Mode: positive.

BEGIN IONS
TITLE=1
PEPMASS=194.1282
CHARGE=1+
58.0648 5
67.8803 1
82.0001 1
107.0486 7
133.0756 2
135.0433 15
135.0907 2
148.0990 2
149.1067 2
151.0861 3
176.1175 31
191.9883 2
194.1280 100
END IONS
The ion is C10H16N3O+. (p = 0.98). RT = 286 s CE 35.

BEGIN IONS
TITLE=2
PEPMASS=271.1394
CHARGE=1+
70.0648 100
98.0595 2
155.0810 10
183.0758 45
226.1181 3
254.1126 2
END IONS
Ion C11H19N4O4+, likely [M+H]+ of C11H18N4O4; structure open. Likely class: Carboxylic acids and derivatives. (p = 0.97). RT = 286 s CE 35.
Candidates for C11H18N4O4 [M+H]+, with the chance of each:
  0.11 CC(NC(=O)C1CCCN1C(=O)CNC=O)C(N)=O (in silico)
  0.08 CC(NC(=O)CNC(=O)C1CCCN1C=O)C(N)=O (in silico)
  0.81 none of these

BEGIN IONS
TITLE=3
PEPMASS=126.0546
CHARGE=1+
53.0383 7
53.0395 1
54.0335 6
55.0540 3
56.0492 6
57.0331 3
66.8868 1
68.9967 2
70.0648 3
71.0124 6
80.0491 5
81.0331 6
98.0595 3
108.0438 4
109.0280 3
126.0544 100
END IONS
Ion C6H8NO2+, likely [M+H]+ of C6H7NO2; structure open. (p = 0.99). RT = 286 s CE 35.
Candidates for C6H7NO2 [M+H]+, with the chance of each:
  0.06 2-methyl-4H-1,4-oxazepin-5-one, CC1=CNC(=O)C=CO1
  0.04 Cc1occc(=O)c1N (in silico)
  0.03 Cc1c(N)occc1=O (in silico)
  0.87 none of these

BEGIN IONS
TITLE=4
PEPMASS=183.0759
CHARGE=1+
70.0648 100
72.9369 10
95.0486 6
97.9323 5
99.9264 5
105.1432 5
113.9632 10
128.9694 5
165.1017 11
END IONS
The ion is C8H11N2O3+. (p = 0.99). RT = 286 s CE 35.
Candidates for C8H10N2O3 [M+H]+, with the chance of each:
  0.13 2-[(2S)-pyrrolidin-2-yl]-1,3-oxazole-4-carboxylic acid, O=C(O)c1coc(C2CCCN2)n1
  0.87 none of these

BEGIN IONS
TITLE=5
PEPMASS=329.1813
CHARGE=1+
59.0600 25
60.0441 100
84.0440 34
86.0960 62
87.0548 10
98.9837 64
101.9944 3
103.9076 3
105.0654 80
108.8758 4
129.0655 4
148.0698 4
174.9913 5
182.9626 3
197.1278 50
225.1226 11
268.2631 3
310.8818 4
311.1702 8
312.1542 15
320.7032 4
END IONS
Ion C14H25N4O5+, likely [M+H]+ of C14H24N4O5; structure open. (p = 0.96). RT = 289 s CE 35.
Candidates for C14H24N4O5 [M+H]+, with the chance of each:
  0.15 CC(C)CC(NC(=O)C1CCC(=O)N1)C(=O)NC(CO)C(N)=O (in silico)
  0.85 none of these

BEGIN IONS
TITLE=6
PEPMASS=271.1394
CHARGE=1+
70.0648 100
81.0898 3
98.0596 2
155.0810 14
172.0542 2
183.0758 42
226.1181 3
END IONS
Ion C11H19N4O4+, likely [M+H]+ of C11H18N4O4; structure open. Likely class: Carboxylic acids and derivatives. (p = 0.97). RT = 289 s CE 35.
Candidates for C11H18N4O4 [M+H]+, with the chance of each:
  0.11 CC(NC(=O)C1CCCN1C(=O)CNC=O)C(N)=O (in silico)
  0.08 CC(NC(=O)CNC(=O)C1CCCN1C=O)C(N)=O (in silico)
  0.81 none of these

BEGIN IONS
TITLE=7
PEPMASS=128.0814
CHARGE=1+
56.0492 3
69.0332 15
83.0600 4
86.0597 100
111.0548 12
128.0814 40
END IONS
The ion is C5H10N3O+. (p = 1.00). RT = 289 s CE 35.
Candidates, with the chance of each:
  0.07 4-guanidinobutanoic acid, NC(N)=NCCCC(=O)O as [M+H-H2O]+
  0.04 NC1=NCCCC(=O)N1 as [M+H]+ (in silico)
  0.89 none of these

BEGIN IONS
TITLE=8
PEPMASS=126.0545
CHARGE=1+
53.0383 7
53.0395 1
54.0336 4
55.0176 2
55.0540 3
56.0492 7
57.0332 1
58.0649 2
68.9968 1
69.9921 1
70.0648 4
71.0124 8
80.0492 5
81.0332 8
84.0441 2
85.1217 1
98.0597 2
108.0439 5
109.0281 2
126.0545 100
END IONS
Ion C6H8NO2+, likely [M+H]+ of C6H7NO2; structure open. (p = 0.99). RT = 290 s CE 35.
Candidates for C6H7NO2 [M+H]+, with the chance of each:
  0.06 2-methyl-4H-1,4-oxazepin-5-one, CC1=CNC(=O)C=CO1
  0.04 Cc1occc(=O)c1N (in silico)
  0.03 Cc1c(N)occc1=O (in silico)
  0.87 none of these

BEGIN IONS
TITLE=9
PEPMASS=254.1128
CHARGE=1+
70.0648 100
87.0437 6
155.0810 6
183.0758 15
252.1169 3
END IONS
The ion is C11H16N3O4+. Likely class: Carboxylic acids and derivatives. (p = 0.99). RT = 291 s CE 35.

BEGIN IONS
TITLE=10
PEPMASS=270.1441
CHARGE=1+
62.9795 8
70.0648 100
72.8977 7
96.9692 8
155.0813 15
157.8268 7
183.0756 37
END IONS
Ion C12H20N3O4+, likely [M+H]+ of C12H19N3O4; structure open. Likely class: Carboxylic acids and derivatives. (p = 0.97). RT = 292 s CE 35.

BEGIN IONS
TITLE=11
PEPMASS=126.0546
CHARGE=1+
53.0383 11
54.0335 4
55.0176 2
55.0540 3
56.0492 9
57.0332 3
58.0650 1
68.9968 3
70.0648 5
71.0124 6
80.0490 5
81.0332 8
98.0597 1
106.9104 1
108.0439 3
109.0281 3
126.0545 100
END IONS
Ion C6H8NO2+, likely [M+H]+ of C6H7NO2; structure open. (p = 0.99). RT = 293 s CE 35.
Candidates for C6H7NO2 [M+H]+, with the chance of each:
  0.06 2-methyl-4H-1,4-oxazepin-5-one, CC1=CNC(=O)C=CO1
  0.04 Cc1occc(=O)c1N (in silico)
  0.03 Cc1c(N)occc1=O (in silico)
  0.87 none of these

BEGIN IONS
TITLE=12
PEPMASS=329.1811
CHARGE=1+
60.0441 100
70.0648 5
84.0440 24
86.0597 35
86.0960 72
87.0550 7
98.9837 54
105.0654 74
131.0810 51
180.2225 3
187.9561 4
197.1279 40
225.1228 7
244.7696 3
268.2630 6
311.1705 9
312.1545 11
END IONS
Ion C14H25N4O5+, likely [M+H]+ of C14H24N4O5; structure open. (p = 0.86). RT = 295 s CE 35.

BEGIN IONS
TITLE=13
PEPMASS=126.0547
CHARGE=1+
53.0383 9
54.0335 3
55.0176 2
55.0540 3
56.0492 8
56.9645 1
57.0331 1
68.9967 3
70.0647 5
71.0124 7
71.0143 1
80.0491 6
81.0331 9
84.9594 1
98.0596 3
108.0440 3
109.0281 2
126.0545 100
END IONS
Ion C6H8NO2+, likely [M+H]+ of C6H7NO2; structure open. (p = 0.99). RT = 296 s CE 35.
Candidates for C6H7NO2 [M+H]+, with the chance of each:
  0.06 2-methyl-4H-1,4-oxazepin-5-one, CC1=CNC(=O)C=CO1
  0.04 Cc1occc(=O)c1N (in silico)
  0.03 Cc1c(N)occc1=O (in silico)
  0.87 none of these

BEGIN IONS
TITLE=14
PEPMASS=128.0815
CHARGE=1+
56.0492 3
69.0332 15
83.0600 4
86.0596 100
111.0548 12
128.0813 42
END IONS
The ion is C5H10N3O+. (p = 1.00). RT = 296 s CE 35.
Candidates, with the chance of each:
  0.07 4-guanidinobutanoic acid, NC(N)=NCCCC(=O)O as [M+H-H2O]+
  0.04 NC1=NCCCC(=O)N1 as [M+H]+ (in silico)
  0.89 none of these

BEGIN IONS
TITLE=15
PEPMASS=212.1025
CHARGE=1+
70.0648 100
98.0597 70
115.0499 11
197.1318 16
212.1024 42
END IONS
The ion is C9H14N3O3+. (p = 1.00). RT = 297 s CE 35.

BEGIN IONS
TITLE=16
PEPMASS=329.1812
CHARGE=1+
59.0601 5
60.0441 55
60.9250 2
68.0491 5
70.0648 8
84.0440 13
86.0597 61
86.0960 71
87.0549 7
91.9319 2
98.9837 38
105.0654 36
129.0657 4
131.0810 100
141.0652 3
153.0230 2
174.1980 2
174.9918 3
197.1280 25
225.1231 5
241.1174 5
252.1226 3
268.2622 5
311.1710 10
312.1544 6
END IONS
Ion C14H25N4O5+, likely [M+H]+ of C14H24N4O5; structure open. (p = 0.86). RT = 298 s CE 35.

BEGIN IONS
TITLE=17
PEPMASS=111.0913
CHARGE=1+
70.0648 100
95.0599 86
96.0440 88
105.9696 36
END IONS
The ion is C6H11N2+. (p = 0.99). RT = 299 s CE 35.

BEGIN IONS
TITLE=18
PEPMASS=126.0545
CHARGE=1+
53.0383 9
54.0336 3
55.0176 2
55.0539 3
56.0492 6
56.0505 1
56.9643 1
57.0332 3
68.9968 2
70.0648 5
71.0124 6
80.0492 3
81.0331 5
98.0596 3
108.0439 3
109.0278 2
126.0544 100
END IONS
Ion C6H8NO2+, likely [M+H]+ of C6H7NO2; structure open. (p = 0.99). RT = 299 s CE 35.
Candidates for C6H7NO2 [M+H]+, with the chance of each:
  0.06 2-methyl-4H-1,4-oxazepin-5-one, CC1=CNC(=O)C=CO1
  0.04 Cc1occc(=O)c1N (in silico)
  0.03 Cc1c(N)occc1=O (in silico)
  0.87 none of these

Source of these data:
Organism or sample type: Homo sapiens
Instrument: Obitrap ID-X Tribrid
Sample metadata: material: tibial bone; method: HILIC, positive ESI, metabolomics; decomposition stage: Fresh; clinical group: deceased body donor; time: 2-10 days (fresh, pre-placement)
Study: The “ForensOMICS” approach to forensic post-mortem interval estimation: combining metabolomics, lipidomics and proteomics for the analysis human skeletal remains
